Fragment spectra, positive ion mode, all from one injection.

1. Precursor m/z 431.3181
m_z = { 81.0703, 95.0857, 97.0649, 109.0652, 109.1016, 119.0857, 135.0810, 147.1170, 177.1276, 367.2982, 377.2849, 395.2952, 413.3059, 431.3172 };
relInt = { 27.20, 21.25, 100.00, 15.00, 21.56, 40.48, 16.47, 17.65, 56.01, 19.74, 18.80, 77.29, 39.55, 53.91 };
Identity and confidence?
Composition C27H43O4+; not identified further. Retention time: 279 s.
Peak assignments: m/z 431.3172 C27H43O4+ (precursor); m/z 413.3059 C27H41O3+ loss of H2O; m/z 395.2952 C27H39O2+ loss of 2 H2O; m/z 377.2849 C27H37O+ loss of 3 H2O; m/z 367.2982 C26H39O+ loss of CH2O2 + H2O; m/z 177.1276 C12H17O+; m/z 147.1170 C11H15+; m/z 135.0810 C9H11O+; m/z 119.0857 C9H11+; m/z 109.1016 C8H13+; m/z 109.0652 C7H9O+; m/z 97.0649 C6H9O+; m/z 95.0857 C7H11+; m/z 81.0703 C6H9+

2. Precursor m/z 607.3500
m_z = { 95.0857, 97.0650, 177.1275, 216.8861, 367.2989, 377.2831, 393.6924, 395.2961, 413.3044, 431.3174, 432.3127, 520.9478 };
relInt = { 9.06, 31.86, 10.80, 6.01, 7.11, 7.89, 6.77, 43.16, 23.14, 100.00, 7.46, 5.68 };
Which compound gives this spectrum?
Ion C33H51O10+, likely [M+H]+ of C33H50O10; structure open. Retention time: 280 s.
Peak assignments: m/z 431.3174 C27H43O4+; m/z 413.3044 C27H41O3+; m/z 395.2961 C27H39O2+; m/z 377.2831 C27H37O+; m/z 367.2989 C26H39O+; m/z 177.1275 C12H17O+; m/z 97.0650 C6H9O+; m/z 95.0857 C7H11+

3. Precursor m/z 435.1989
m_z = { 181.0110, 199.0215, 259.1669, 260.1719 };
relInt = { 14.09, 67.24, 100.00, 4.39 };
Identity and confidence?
Ion C21H32NaO8+, likely [M+Na]+ of C21H32O8; structure open. Retention time: 285 s.
Peak assignments: m/z 259.1669 C15H24NaO2+; m/z 199.0215 C6H8NaO6+; m/z 181.0110 C6H6NaO5+

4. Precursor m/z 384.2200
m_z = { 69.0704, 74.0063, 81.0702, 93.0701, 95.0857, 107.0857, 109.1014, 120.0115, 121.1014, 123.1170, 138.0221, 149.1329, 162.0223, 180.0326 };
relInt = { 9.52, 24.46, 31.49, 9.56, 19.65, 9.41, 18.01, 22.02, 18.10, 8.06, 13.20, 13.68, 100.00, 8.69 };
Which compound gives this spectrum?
Ion C20H34NO4S+, likely [M+H]+ of C20H33NO4S; structure open. Retention time: 286 s.
Peak assignments: m/z 180.0326 C5H10NO4S+; m/z 162.0223 C5H8NO3S+; m/z 149.1329 C11H17+; m/z 138.0221 C3H8NO3S+; m/z 123.1170 C9H15+; m/z 121.1014 C9H13+; m/z 120.0115 C3H6NO2S+; m/z 109.1014 C8H13+; m/z 107.0857 C8H11+; m/z 95.0857 C7H11+; m/z 93.0701 C7H9+; m/z 81.0702 C6H9+; m/z 74.0063 C2H4NS+; m/z 69.0704 C5H9+

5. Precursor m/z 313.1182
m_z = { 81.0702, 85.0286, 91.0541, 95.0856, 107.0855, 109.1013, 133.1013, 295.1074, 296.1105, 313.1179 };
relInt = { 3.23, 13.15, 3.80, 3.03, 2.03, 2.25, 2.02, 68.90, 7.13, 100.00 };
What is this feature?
Formula only (level 4): C17H16N2O4, [M+H]+. Retention time: 299 s.
Peak assignments: m/z 313.1179 C17H17N2O4+ (precursor); m/z 295.1074 C17H15N2O3+ loss of H2O; m/z 95.0856 C7H11+; m/z 91.0541 C7H7+; m/z 85.0286 C4H5O2+; m/z 81.0702 C6H9+

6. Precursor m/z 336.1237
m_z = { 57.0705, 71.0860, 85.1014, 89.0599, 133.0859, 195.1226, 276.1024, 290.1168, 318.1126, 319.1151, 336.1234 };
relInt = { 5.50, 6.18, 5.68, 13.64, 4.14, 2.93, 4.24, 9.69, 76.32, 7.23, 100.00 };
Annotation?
Composition C20H18NO4+; not identified further. Retention time: 308 s.
Peak assignments: m/z 336.1234 C20H18NO4+ (precursor); m/z 318.1126 C20H16NO3+ loss of H2O; m/z 290.1168 C19H16NO2+ loss of CH2O2; m/z 276.1024 C18H14NO2+ loss of C2H4O2; m/z 57.0705 C4H9+

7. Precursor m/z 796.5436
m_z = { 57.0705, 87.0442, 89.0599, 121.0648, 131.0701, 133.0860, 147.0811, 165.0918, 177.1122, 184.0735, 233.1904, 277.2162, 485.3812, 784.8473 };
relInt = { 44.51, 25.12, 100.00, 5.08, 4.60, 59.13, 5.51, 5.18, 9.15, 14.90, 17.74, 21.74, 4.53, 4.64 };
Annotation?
Ion C40H78NO14+, likely [M+NH4]+ of C40H74O14; structure open. Retention time: 312 s.
Peak assignments: m/z 277.2162 C18H29O2+; m/z 233.1904 C16H25O+; m/z 184.0735 C9H12O4+•; m/z 177.1122 C8H17O4+; m/z 165.0918 C10H13O2+; m/z 147.0811 C10H11O+; m/z 133.0860 C6H13O3+; m/z 131.0701 C6H11O3+; m/z 121.0648 C8H9O+; m/z 89.0599 C4H9O2+; m/z 87.0442 C4H7O2+; m/z 57.0705 C4H9+
Ranked candidates for C40H74O14 [M+NH4]+: Triton X-100.13, CC(C)(C)CC(C)(C)c1ccc(OCCOCCOCCOCCOCCOCCOCCOCCOCCOCCOCCOCCOCCO)cc1: 0.48; CCCCCCCCc1ccc(OCCOCCOCCOCCOCCOCCOCCOCCOCCOCCOCCOCCOCCO)cc1: 0.15; none of these: 0.37

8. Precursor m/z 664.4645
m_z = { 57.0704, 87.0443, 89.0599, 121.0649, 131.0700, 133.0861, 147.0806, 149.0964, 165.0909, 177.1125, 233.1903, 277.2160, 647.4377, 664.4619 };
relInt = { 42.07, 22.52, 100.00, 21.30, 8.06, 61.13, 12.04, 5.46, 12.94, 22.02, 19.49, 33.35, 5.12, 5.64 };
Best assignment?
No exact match. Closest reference: Nonoxynol-9, CCCCCCCCCc1ccc(OCCOCCOCCOCCOCCOCCOCCOCCOCCO)cc1 ([M+NH4]+ 634.4525), shifted by +30.0106 (+CH2O). Likely C34H62O11, observed as [M+NH4]+. The formula is firmer than the structure. Retention time: 313 s.
Peak assignments: m/z 664.4619 C34H66NO11+ (precursor); m/z 647.4377 C34H63O11+ loss of NH3; m/z 277.2160 C18H29O2+; m/z 177.1125 C8H17O4+; m/z 165.0909 C10H13O2+; m/z 149.0964 C10H13O+; m/z 147.0806 C10H11O+; m/z 133.0861 C6H13O3+; m/z 131.0700 C6H11O3+; m/z 121.0649 C8H9O+; m/z 89.0599 C4H9O2+; m/z 87.0443 C4H7O2+; m/z 57.0704 C4H9+

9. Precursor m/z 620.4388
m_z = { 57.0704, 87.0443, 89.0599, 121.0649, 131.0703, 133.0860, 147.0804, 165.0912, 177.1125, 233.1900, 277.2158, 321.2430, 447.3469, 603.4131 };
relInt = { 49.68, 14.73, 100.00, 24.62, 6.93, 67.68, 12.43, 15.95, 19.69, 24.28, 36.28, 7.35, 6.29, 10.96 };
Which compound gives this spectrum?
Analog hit: Nonoxynol-9 | CCCCCCCCCc1ccc(OCCOCCOCCOCCOCCOCCOCCOCCOCCO)cc1 | [M+NH4]+ | delta -14.0157 | -CH2. That gives C32H58O10 ([M+NH4]+). Most simply one CH2 fewer (demethylated form or lower homolog), position undetermined. Retention time: 313 s.
Peak assignments: m/z 603.4131 C32H59O10+ loss of NH3; m/z 321.2430 C20H33O3+; m/z 277.2158 C18H29O2+; m/z 233.1900 C16H25O+; m/z 177.1125 C8H17O4+; m/z 165.0912 C10H13O2+; m/z 147.0804 C10H11O+; m/z 133.0860 C6H13O3+; m/z 131.0703 C6H11O3+; m/z 121.0649 C8H9O+; m/z 89.0599 C4H9O2+; m/z 87.0443 C4H7O2+; m/z 57.0704 C4H9+

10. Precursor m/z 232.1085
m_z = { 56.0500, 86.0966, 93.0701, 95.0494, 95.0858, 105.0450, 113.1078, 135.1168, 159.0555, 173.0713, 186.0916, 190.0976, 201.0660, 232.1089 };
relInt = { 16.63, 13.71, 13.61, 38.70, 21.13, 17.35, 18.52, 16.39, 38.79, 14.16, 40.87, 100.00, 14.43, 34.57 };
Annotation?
Ion C12H14N3O2+, likely [M+H]+ of C12H13N3O2; structure open. Retention time: 529 s.
Peak assignments: m/z 232.1089 C12H14N3O2+ (precursor); m/z 201.0660 C11H9N2O2+ loss of CH5N; m/z 190.0976 C10H12N3O+ loss of C2H2O; m/z 173.0713 C10H9N2O+ loss of C2H5NO; m/z 159.0555 C9H7N2O+ loss of C3H7NO; m/z 105.0450 C6H5N2+; m/z 95.0858 C7H11+; m/z 95.0494 C6H7O+; m/z 93.0701 C7H9+; m/z 56.0500 C3H6N+
Ranked candidates for C12H13N3O2 [M+H]+: 4-Formylaminoantipyrine, Cc1c(NC=O)c(=O)n(-c2ccccc2)n1C: 0.14; none of these: 0.86

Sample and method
Organism: Homo sapiens
Acquired on: Q Exactive
Study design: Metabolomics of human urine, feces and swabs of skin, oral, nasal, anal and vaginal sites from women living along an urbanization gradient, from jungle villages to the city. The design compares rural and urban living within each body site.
This injection: extract: methanol; method: C18 positive ESI, Q Exactive; material: urine; clinical group: healthy
Data set: Amerindians UrbanizationGradient
Tags: feces, urine, skin, urban
